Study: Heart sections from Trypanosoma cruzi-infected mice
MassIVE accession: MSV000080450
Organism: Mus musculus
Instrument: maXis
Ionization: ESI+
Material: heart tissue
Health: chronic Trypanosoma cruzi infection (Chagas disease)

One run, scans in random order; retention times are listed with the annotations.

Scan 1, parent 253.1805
mz 81.0717 intensity 100.0 C6H9+ / mz 79.0557 intensity 50.3 C6H7+ / mz 109.0658 intensity 29.0 C7H9O+ / mz 91.0548 intensity 21.2 C7H7+ / mz 95.0491 intensity 18.0 C6H7O+ / mz 81.0330 intensity 17.3 C5H5O+ / mz 95.0854 intensity 15.4 C7H11+ / mz 105.0688 intensity 12.7 C8H9+ / mz 82.0745 intensity 11.7 / mz 157.1034 intensity 11.5 C12H13+ loss of C3H12O3 / mz 107.0870 intensity 11.1 C8H11+ / mz 93.0722 intensity 10.8 C7H9+ / mz 105.0447 intensity 10.6 / mz 118.0644 intensity 8.5 / mz 179.1467 intensity 8.5 / mz 207.1747 intensity 7.6 C14H23O+ loss of CH2O2 / mz 123.0812 intensity 7.4 C8H11O+ / mz 180.1336 intensity 7.1 / mz 120.0920 intensity 6.9 / mz 179.0867 intensity 6.9 / mz 148.9715 intensity 6.7 / mz 168.1005 intensity 6.7 / mz 109.0976 intensity 6.4 / mz 121.0634 intensity 6.4 / mz 74.9355 intensity 6.2 / mz 211.9187 intensity 6.0 / mz 111.0805 intensity 5.8 C7H11O+ / mz 116.9870 intensity 5.7 / mz 161.1342 intensity 5.7 C12H17+ loss of C3H8O3 / mz 121.0946 intensity 5.5 / mz 106.0761 intensity 5.3 / mz 128.0649 intensity 5.3 / mz 140.9902 intensity 5.3 / mz 119.0869 intensity 5.1 C9H11+ / mz 115.0543 intensity 4.9 C9H7+ / mz 132.9921 intensity 4.9
Result: Ion formula C15H25O3+; adduct and structure open. (p = 0.98). Elutes at 3.2 min.

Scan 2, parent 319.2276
mz 91.0566 intensity 100.0 C7H7+ / mz 79.0554 intensity 95.1 C6H7+ / mz 105.0702 intensity 63.1 C8H9+ / mz 81.0709 intensity 60.2 C6H9+ / mz 131.0875 intensity 54.4 C10H11+ / mz 105.0471 intensity 52.0 / mz 107.0510 intensity 50.2 C7H7O+ / mz 129.0705 intensity 49.3 C10H9+ / mz 119.0872 intensity 48.7 C9H11+ / mz 121.0666 intensity 42.9 C8H9O+ / mz 93.0707 intensity 39.8 C7H9+ / mz 117.0689 intensity 37.5 / mz 145.1023 intensity 29.1 C11H13+ / mz 141.0717 intensity 27.1 C11H9+ / mz 109.0657 intensity 26.2 C7H9O+ / mz 95.0866 intensity 25.8 C7H11+ / mz 107.0861 intensity 24.4 C8H11+ / mz 143.0823 intensity 24.2 / mz 128.0651 intensity 24.0 / mz 159.1139 intensity 23.8 / mz 301.2210 intensity 20.9 C20H29O2+ loss of H2O / mz 109.0999 intensity 20.7 / mz 185.0965 intensity 20.0 / mz 103.0560 intensity 18.7 C8H7+ / mz 108.0935 intensity 18.7 / mz 145.0671 intensity 18.7 C10H9O+ / mz 185.1345 intensity 18.0 C14H17+ / mz 177.1284 intensity 16.9 C12H17O+ / mz 80.0608 intensity 15.8 / mz 147.0791 intensity 15.8 / mz 173.1352 intensity 14.7 C13H17+ / mz 116.0636 intensity 14.4 / mz 283.2017 intensity 14.4 / mz 92.0594 intensity 14.2 / mz 133.0645 intensity 14.2 C9H9O+ / mz 95.0450 intensity 14.0
Result: Ion formula C20H31O3+; adduct and structure open. (p = 1.00). Elutes at 3.3 min.

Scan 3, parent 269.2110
mz 81.0710 intensity 100.0 C6H9+ / mz 79.0554 intensity 67.8 C6H7+ / mz 155.1070 intensity 62.7 C9H15O2+ / mz 95.0867 intensity 53.0 C7H11+ / mz 93.0714 intensity 37.0 C7H9+ / mz 125.0975 intensity 36.0 C8H13O+ / mz 83.0499 intensity 31.2 C5H7O+ / mz 82.0741 intensity 22.3 / mz 105.0450 intensity 21.8 / mz 91.0565 intensity 21.3 C7H7+ / mz 85.0669 intensity 20.5 C5H9O+ / mz 251.2004 intensity 20.5 C16H27O2+ loss of H2O / mz 137.0463 intensity 19.8 / mz 149.0955 intensity 18.8 / mz 83.0888 intensity 18.5 / mz 141.0905 intensity 16.2 C8H13O2+ / mz 109.0998 intensity 15.7 / mz 223.2027 intensity 13.5 / mz 107.0840 intensity 13.2 / mz 141.1249 intensity 12.2 / mz 136.1273 intensity 12.0 / mz 111.0426 intensity 11.2 / mz 252.2064 intensity 11.0 / mz 131.0008 intensity 10.7 / mz 169.1091 intensity 10.7 / mz 139.1161 intensity 10.5 / mz 145.1024 intensity 10.0 C11H13+ / mz 102.9486 intensity 9.7 / mz 81.0336 intensity 9.5 C5H5O+ / mz 102.9684 intensity 9.5 / mz 269.2148 intensity 9.3 precursor / mz 113.0636 intensity 9.0 / mz 140.9897 intensity 9.0 / mz 163.1487 intensity 8.8 C12H19+ / mz 95.0480 intensity 8.5 C6H7O+ / mz 109.0653 intensity 8.5 C7H9O+
Result: Ion formula C16H29O3+; adduct and structure open. (p = 0.99). Elutes at 3.4 min.

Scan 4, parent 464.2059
mz 84.0461 intensity 100.0 C4H6NO+ / mz 76.0226 intensity 73.7 C2H6NS+ / mz 308.0923 intensity 51.0 C10H18N3O6S+ / mz 139.1131 intensity 48.2 C9H15O+ / mz 130.0508 intensity 37.5 C5H8NO3+ / mz 162.0243 intensity 36.1 C5H8NO3S+ / mz 179.0485 intensity 35.3 / mz 116.0182 intensity 31.0 C4H6NOS+ / mz 85.0409 intensity 29.1 C3H5N2O+ / mz 83.0503 intensity 28.8 C5H7O+ / mz 184.0733 intensity 25.8 C7H10N3O3+ / mz 86.9911 intensity 23.2 C3H3OS+ / mz 177.0372 intensity 22.8 C10H9OS+ / mz 86.0979 intensity 22.2 C5H12N+ / mz 196.1159 intensity 21.9 / mz 185.0429 intensity 21.6 / mz 110.0741 intensity 19.4 / mz 79.0565 intensity 18.5 C6H7+ / mz 129.1044 intensity 17.6 C6H13N2O+ / mz 131.0500 intensity 17.2 C9H7O+ / mz 84.0825 intensity 15.9 C5H10N+ / mz 233.0577 intensity 15.8 C11H9N2O4+ / mz 120.0827 intensity 14.1 C8H10N+ / mz 125.0262 intensity 13.7 / mz 93.0716 intensity 13.6 C7H9+ / mz 104.1091 intensity 13.1 C5H14NO+ / mz 162.0821 intensity 12.5 / mz 142.0314 intensity 12.4 / mz 95.0860 intensity 11.1 C7H11+ / mz 214.1272 intensity 10.0 C11H20NOS+ / mz 299.1463 intensity 9.5 / mz 171.0878 intensity 9.4 / mz 192.0540 intensity 9.4 / mz 95.0524 intensity 9.0 / mz 125.0023 intensity 9.0 / mz 446.1900 intensity 8.3
Result: C19H34N3O8S+; most likely C19H33N3O8S as [M+H]+. No structure assigned. Likely class: Carboxylic acids and derivatives. (p = 0.96). Elutes at 2.4 min.
Ranked candidates for C19H33N3O8S [M+H]+: 30% GSHNA, CCCCCC1OC(O)CC1SCC(NC(=O)CCC(N)C(=O)O)C(=O)NCC(=O)O; 21% 4-hydroxynonenal glutathione, CCCCCC(O)C(CC=O)SCC(NC(=O)CCC(N)C(=O)O)C(=O)NCC(=O)O; 49% something else

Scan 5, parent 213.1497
mz 81.0705 intensity 100.0 C6H9+ / mz 79.0542 intensity 66.4 C6H7+ / mz 95.0860 intensity 56.1 C7H11+ / mz 91.0547 intensity 47.7 C7H7+ / mz 105.0450 intensity 41.6 / mz 93.0715 intensity 32.4 C7H9+ / mz 123.1185 intensity 26.7 C9H15+ loss of C3H6O3 / mz 117.0718 intensity 25.6 C9H9+ loss of C3H12O3 / mz 97.0677 intensity 24.8 / mz 195.1429 intensity 21.8 / mz 195.0715 intensity 18.3 / mz 94.0740 intensity 16.8 / mz 135.0828 intensity 14.9 C9H11O+ loss of C3H10O2 / mz 105.0753 intensity 14.1 / mz 82.0769 intensity 13.7 / mz 83.0427 intensity 13.7 / mz 135.1141 intensity 13.7 / mz 159.1154 intensity 13.7 / mz 107.0895 intensity 13.4 / mz 129.0732 intensity 13.0 / mz 81.0318 intensity 12.2 / mz 131.0816 intensity 11.5 / mz 155.0394 intensity 11.1 / mz 129.0481 intensity 10.3 / mz 95.0530 intensity 9.9 / mz 119.0608 intensity 9.9 / mz 149.1348 intensity 9.5 C11H17+ loss of CH2O2 + H2O / mz 146.8873 intensity 8.4 / mz 122.1031 intensity 8.0 / mz 144.9969 intensity 7.6 / mz 89.0587 intensity 5.3 / mz 193.8226 intensity 5.0 / mz 92.8785 intensity 4.2
Result: Ion formula C12H21O3+; adduct and structure open. (p = 0.98). Elutes at 3.3 min.

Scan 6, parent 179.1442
mz 91.0557 intensity 100.0 C7H7+ loss of C5H12O / mz 79.0557 intensity 46.9 C6H7+ / mz 179.1474 intensity 43.2 / mz 105.0721 intensity 32.0 C8H9+ loss of C4H10O / mz 161.1318 intensity 31.6 / mz 105.0441 intensity 28.2 / mz 119.0525 intensity 23.5 / mz 81.0721 intensity 23.1 C6H9+ loss of C6H10O / mz 90.9919 intensity 18.0 / mz 137.1008 intensity 17.0 / mz 97.0664 intensity 16.7 C6H9O+ loss of C6H10 / mz 92.0591 intensity 14.6 / mz 116.0659 intensity 13.3 / mz 95.0490 intensity 12.9 C6H7O+ loss of C6H12 / mz 95.0839 intensity 11.6 / mz 131.0858 intensity 10.9 C10H11+ loss of C2H8O / mz 81.0352 intensity 10.5 C5H5O+ loss of C7H14 / mz 85.0678 intensity 9.5 / mz 116.9758 intensity 9.2 / mz 133.0656 intensity 8.5 / mz 139.1787 intensity 4.8
Result: Ion formula C12H19O+; adduct and structure open. (p = 1.00). Elutes at 3.6 min.

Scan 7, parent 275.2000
mz 79.0554 intensity 100.0 C6H7+ / mz 91.0569 intensity 83.1 C7H7+ / mz 93.0716 intensity 76.7 C7H9+ / mz 105.0704 intensity 54.1 C8H9+ / mz 81.0714 intensity 53.4 C6H9+ / mz 95.0514 intensity 32.9 C6H7O+ / mz 117.0714 intensity 30.3 C9H9+ / mz 105.0456 intensity 29.9 / mz 107.0495 intensity 28.2 C7H7O+ / mz 131.0856 intensity 28.0 C10H11+ / mz 129.0714 intensity 23.8 C10H9+ / mz 145.1011 intensity 16.7 C11H13+ / mz 119.0848 intensity 15.5 C9H11+ / mz 133.0993 intensity 14.1 / mz 155.0658 intensity 13.6 / mz 109.1027 intensity 12.2 C8H13+ / mz 104.0629 intensity 11.5 / mz 106.0695 intensity 10.8 / mz 82.0749 intensity 10.4 / mz 122.0696 intensity 10.4 / mz 77.0410 intensity 10.1 C6H5+ / mz 151.1118 intensity 9.9 C10H15O+ / mz 157.1025 intensity 9.9 C12H13+ / mz 204.1792 intensity 9.9 / mz 82.0374 intensity 9.4 / mz 109.0664 intensity 9.2 C7H9O+ / mz 147.1092 intensity 9.2 / mz 219.1829 intensity 9.2 / mz 78.0472 intensity 8.9 / mz 84.9850 intensity 8.7 / mz 107.0906 intensity 8.5 / mz 108.0861 intensity 8.2 / mz 241.1577 intensity 8.2 / mz 103.0556 intensity 8.0 C8H7+ / mz 111.0467 intensity 8.0 C6H7O2+ / mz 169.0186 intensity 8.0
Result: Ion formula C18H27O2+; adduct and structure open. (p = 1.00). Elutes at 3.4 min.

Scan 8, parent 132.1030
mz 86.0976 intensity 100.0 C5H12N+ loss of CH2O2 / mz 90.0579 intensity 38.5 / mz 121.9649 intensity 19.7 / mz 97.0164 intensity 17.0 / mz 87.0806 intensity 13.4 C5H11O+ loss of CH3NO / mz 116.9723 intensity 8.7 / mz 115.9641 intensity 6.6
Result: C6H14NO2+; most likely C6H13NO2 as [M+H]+. No structure assigned. Likely class: Carboxylic acids and derivatives. (p = 0.98). Elutes at 5.4 min.
Ranked candidates for C6H13NO2 [M+H]+: 21% Leucine, CC(C)CC(N)C(=O)O; 6% Isoleucine, CCC(C)C(N)C(=O)O; 4% 2-(propylamino)propanoic acid, CCCNC(C)C(=O)O; 69% something else

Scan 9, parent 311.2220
mz 293.2124 intensity 100.0 C18H29O3+ loss of H2O / mz 79.0553 intensity 87.0 C6H7+ / mz 91.0580 intensity 58.3 / mz 93.0714 intensity 53.8 C7H9+ / mz 95.0861 intensity 37.7 C7H11+ / mz 81.0341 intensity 35.3 C5H5O+ / mz 294.2144 intensity 28.7 / mz 81.0709 intensity 27.4 C6H9+ / mz 277.2159 intensity 26.8 / mz 95.0510 intensity 26.0 C6H7O+ / mz 109.1009 intensity 25.4 C8H13+ / mz 83.0495 intensity 25.1 C5H7O+ / mz 123.0810 intensity 24.1 C8H11O+ / mz 105.0456 intensity 22.9 / mz 107.0486 intensity 19.2 C7H7O+ / mz 107.0856 intensity 18.8 C8H11+ / mz 106.0784 intensity 17.5 / mz 121.1044 intensity 17.1 / mz 105.0697 intensity 15.5 C8H9+ / mz 131.0855 intensity 13.8 C10H11+ / mz 165.1284 intensity 13.8 C11H17O+ / mz 121.0681 intensity 12.8 / mz 94.0726 intensity 12.2 / mz 117.0688 intensity 12.2 / mz 164.1189 intensity 11.8 / mz 108.0537 intensity 11.5 / mz 80.0582 intensity 11.1 / mz 119.0897 intensity 11.1 / mz 265.2246 intensity 11.1 / mz 151.1128 intensity 10.7 C10H15O+ / mz 83.0835 intensity 9.9 / mz 295.2168 intensity 9.9 / mz 110.0584 intensity 9.5 / mz 161.0087 intensity 9.5 / mz 163.1159 intensity 9.1 / mz 258.0458 intensity 9.1
Result: Ion formula C18H31O4+; adduct and structure open. (p = 0.98). Elutes at 3.5 min.

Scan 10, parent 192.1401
mz 119.0502 intensity 100.0 C8H7O+ loss of C4H11N / mz 91.0546 intensity 68.4 C7H7+ / mz 192.1407 intensity 60.1 precursor / mz 105.0714 intensity 23.4 C8H9+ loss of C4H9NO / mz 105.0464 intensity 15.1 / mz 117.0693 intensity 13.8 C9H9+ loss of C3H9NO / mz 120.0506 intensity 13.3 / mz 81.0695 intensity 11.5 C6H9+ / mz 93.0706 intensity 11.2 C7H9+ loss of C5H9NO / mz 131.0840 intensity 11.2 / mz 109.0637 intensity 9.6 / mz 109.0311 intensity 8.0 / mz 181.0701 intensity 7.8 / mz 107.0907 intensity 7.1 / mz 121.0197 intensity 6.0 / mz 129.0668 intensity 5.5
Result: Ion formula C12H18NO+; adduct and structure open. Likely class: Benzene and substituted derivatives. (p = 1.00). Elutes at 2.9 min.

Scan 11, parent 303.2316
mz 91.0560 intensity 100.0 C7H7+ / mz 93.0714 intensity 49.2 C7H9+ / mz 131.0868 intensity 43.4 C10H11+ / mz 117.0713 intensity 36.9 C9H9+ / mz 105.0723 intensity 33.7 C8H9+ / mz 79.0573 intensity 32.2 / mz 95.0873 intensity 25.4 C7H11+ / mz 119.0871 intensity 19.6 C9H11+ / mz 161.0958 intensity 19.5 C11H13O+ / mz 141.0713 intensity 16.0 C11H9+ / mz 132.0925 intensity 15.0 / mz 81.0718 intensity 14.8 C6H9+ / mz 115.0579 intensity 14.2 / mz 201.1627 intensity 12.7 / mz 129.0725 intensity 12.5 C10H9+ / mz 133.1035 intensity 11.6 C10H13+ / mz 107.0490 intensity 11.3 C7H7O+ / mz 145.1035 intensity 10.9 C11H13+ / mz 128.0620 intensity 10.6 / mz 161.1291 intensity 10.3 / mz 109.1040 intensity 9.5 / mz 143.0875 intensity 9.2 C11H11+ / mz 130.0767 intensity 8.5 / mz 142.0785 intensity 8.5 / mz 145.9701 intensity 7.7 / mz 94.0767 intensity 7.4 / mz 176.1590 intensity 7.4 / mz 244.8907 intensity 7.3 / mz 233.1519 intensity 6.9 / mz 133.0697 intensity 6.8 / mz 113.0596 intensity 6.6 C6H9O2+ / mz 212.2393 intensity 6.6 / mz 173.0993 intensity 6.3 C12H13O+ / mz 103.0584 intensity 6.2 / mz 103.9822 intensity 5.9 / mz 106.0756 intensity 5.9
Result: Ion formula C20H31O2+; adduct and structure open. Likely class: Steroids and steroid derivatives. (p = 1.00). Elutes at 3.6 min.
Ranked candidates for C20H30O2 [M+H]+: 22% Methyl-1-testosterone, CC12C=CC(=O)CC1CCC1C2CCC2(C)C1CCC2(C)O; 6% CCC12CCC3C(CCC4CC(=O)C=CC43C)C1CCC2O; 4% CC1CCC2C3CCC4CC(=O)C=CC4(C)C3CCC12CO; 3% Norethandrolone, CCC1(O)CCC2C3CCC4=CC(=O)CCC4C3CCC21C; 65% something else

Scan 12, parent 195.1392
mz 79.0559 intensity 100.0 C6H7+ / mz 91.0569 intensity 69.2 / mz 93.0718 intensity 47.9 C7H9+ / mz 81.0707 intensity 45.5 C6H9+ / mz 131.0862 intensity 40.3 C10H11+ loss of C2H8O2 / mz 133.1023 intensity 30.5 C10H13+ loss of C2H6O2 / mz 195.1389 intensity 27.5 precursor / mz 135.1166 intensity 26.7 C10H15+ loss of C2H4O2 / mz 107.0876 intensity 24.3 C8H11+ loss of C4H8O2 / mz 135.0432 intensity 24.3 / mz 107.0491 intensity 22.3 C7H7O+ loss of C5H12O / mz 105.0717 intensity 21.3 C8H9+ loss of C4H10O2 / mz 117.0695 intensity 18.0 C9H9+ loss of C3H10O2 / mz 111.0355 intensity 16.9 / mz 95.0497 intensity 16.1 C6H7O+ / mz 159.1166 intensity 15.3 C12H15+ loss of 2 H2O / mz 78.0492 intensity 15.0 / mz 96.0981 intensity 13.6 / mz 135.0834 intensity 13.4 C9H11O+ loss of C3H8O / mz 149.1382 intensity 13.4 / mz 96.0572 intensity 11.2 / mz 105.0468 intensity 10.9 / mz 77.0414 intensity 9.8 / mz 83.0528 intensity 9.3 / mz 92.0604 intensity 9.3 / mz 95.0759 intensity 9.3 / mz 94.0736 intensity 9.0 / mz 118.0760 intensity 8.7 / mz 136.1181 intensity 8.7 / mz 176.1164 intensity 8.7 / mz 149.9839 intensity 8.2 / mz 177.1226 intensity 8.2 / mz 179.0864 intensity 7.6 / mz 119.9888 intensity 6.8 / mz 110.9743 intensity 6.5 / mz 132.9806 intensity 6.5
Result: Ion formula C12H19O2+; adduct and structure open. (p = 1.00). Elutes at 3.2 min.

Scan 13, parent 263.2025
mz 91.0559 intensity 100.0 C7H7+ / mz 93.0709 intensity 43.7 C7H9+ / mz 119.0877 intensity 42.4 C9H11+ / mz 105.0723 intensity 40.5 C8H9+ / mz 133.1023 intensity 30.0 C10H13+ / mz 105.0472 intensity 28.3 / mz 131.0854 intensity 20.3 C10H11+ / mz 95.0527 intensity 18.1 / mz 79.0578 intensity 17.9 / mz 263.2054 intensity 15.9 precursor / mz 115.0604 intensity 14.1 / mz 120.0898 intensity 14.1 / mz 81.0701 intensity 13.4 C6H9+ / mz 124.0843 intensity 13.4 / mz 143.0894 intensity 11.4 / mz 121.1012 intensity 11.2 C9H13+ / mz 193.0827 intensity 9.9 / mz 149.0914 intensity 9.4 / mz 229.0232 intensity 9.2 / mz 111.0437 intensity 8.9 C6H7O2+ / mz 155.0852 intensity 8.7 / mz 215.1100 intensity 8.7 / mz 90.9011 intensity 8.4 / mz 106.0762 intensity 7.9 / mz 203.1843 intensity 7.9 / mz 119.0507 intensity 7.7 C8H7O+ / mz 147.1180 intensity 7.4 C11H15+ / mz 117.0694 intensity 7.2 C9H9+ / mz 142.0811 intensity 7.2 / mz 153.0680 intensity 6.7 / mz 145.1019 intensity 6.2 C11H13+ / mz 77.0419 intensity 6.0 / mz 82.0729 intensity 5.7 / mz 176.1081 intensity 5.5 / mz 246.0040 intensity 5.5 / mz 123.0471 intensity 4.5
Result: Ion formula C17H27O2+; adduct and structure open. (p = 0.97). Elutes at 3.3 min.

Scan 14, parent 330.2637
mz 81.0717 intensity 100.0 C6H9+ / mz 79.0546 intensity 83.6 C6H7+ / mz 93.0708 intensity 76.1 C7H9+ / mz 83.0873 intensity 71.2 C6H11+ / mz 91.0556 intensity 66.1 C7H7+ / mz 97.1016 intensity 61.5 C7H13+ / mz 107.0862 intensity 48.5 C8H11+ / mz 125.0986 intensity 36.4 C8H13O+ / mz 135.1213 intensity 34.9 / mz 95.0863 intensity 33.4 C7H11+ / mz 109.1011 intensity 32.4 C8H13+ / mz 277.2169 intensity 26.6 C18H29O2+ loss of 2 H2O + NH3 / mz 83.0519 intensity 26.3 / mz 97.0654 intensity 25.6 C6H9O+ / mz 95.0488 intensity 25.4 C6H7O+ / mz 295.2298 intensity 25.1 C18H31O3+ loss of H2O + NH3 / mz 119.0853 intensity 24.9 C9H11+ / mz 105.0449 intensity 23.7 / mz 105.0706 intensity 21.9 C8H9+ / mz 221.1564 intensity 21.2 / mz 131.0879 intensity 20.0 C10H11+ / mz 81.0340 intensity 19.8 C5H5O+ / mz 107.0519 intensity 18.5 C7H7O+ / mz 209.1078 intensity 18.1 / mz 177.1305 intensity 17.6 C12H17O+ / mz 163.1154 intensity 17.1 / mz 92.0575 intensity 16.8 / mz 143.0889 intensity 16.8 / mz 98.9847 intensity 16.6 / mz 175.1119 intensity 16.6 C12H15O+ / mz 80.0569 intensity 16.1 / mz 96.0563 intensity 16.1 / mz 82.0742 intensity 15.6 / mz 212.0931 intensity 15.6 / mz 191.0866 intensity 15.4 / mz 119.0648 intensity 14.4
Result: C18H36NO4+; most likely C18H32O4 as [M+NH4]+. No structure assigned. (p = 0.94). Elutes at 3.2 min.

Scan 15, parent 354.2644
mz 294.2433 intensity 100.0 C18H32NO2+ loss of C2H4O2 / mz 79.0557 intensity 25.8 C6H7+ / mz 93.0707 intensity 19.9 C7H9+ / mz 95.0878 intensity 17.4 C7H11+ / mz 274.2198 intensity 15.4 C18H28NO+ loss of C2H8O3 / mz 105.0711 intensity 14.7 C8H9+ / mz 276.2345 intensity 14.4 C18H30NO+ loss of C2H6O3 / mz 81.0712 intensity 13.5 C6H9+ / mz 100.1135 intensity 13.4 C6H14N+ / mz 354.2648 intensity 12.8 precursor / mz 336.2544 intensity 12.0 C20H34NO3+ loss of H2O / mz 295.2467 intensity 11.8 / mz 154.1239 intensity 11.4 C9H16NO+ / mz 96.0821 intensity 11.1 C6H10N+ / mz 82.0668 intensity 10.9 C5H8N+ / mz 292.2287 intensity 10.8 C18H30NO2+ loss of C2H6O2 / mz 107.0844 intensity 10.2 / mz 277.2184 intensity 10.1 C18H29O2+ loss of C2H7NO2 / mz 163.1353 intensity 9.3 C8H19O3+ / mz 109.1021 intensity 9.0 C8H13+ / mz 119.0891 intensity 8.8 / mz 83.0861 intensity 8.0 C6H11+ / mz 172.1326 intensity 7.9 C9H18NO2+ / mz 108.0810 intensity 6.9 C7H10N+ / mz 220.1727 intensity 6.8 C14H22NO+ / mz 278.2170 intensity 6.6 C17H28NO2+ loss of C3H8O2 / mz 81.0340 intensity 6.4 C5H5O+ / mz 164.1422 intensity 6.3 / mz 277.2466 intensity 6.3 / mz 224.1639 intensity 5.8 C13H22NO2+ / mz 95.0700 intensity 5.8 / mz 91.0543 intensity 5.7 C7H7+ / mz 217.1612 intensity 5.5 / mz 157.1036 intensity 5.3 C12H13+ / mz 83.0525 intensity 5.2 / mz 106.0719 intensity 5.2
Result: Ion formula C20H36NO4+; adduct and structure open. (p = 1.00). Elutes at 3.2 min.
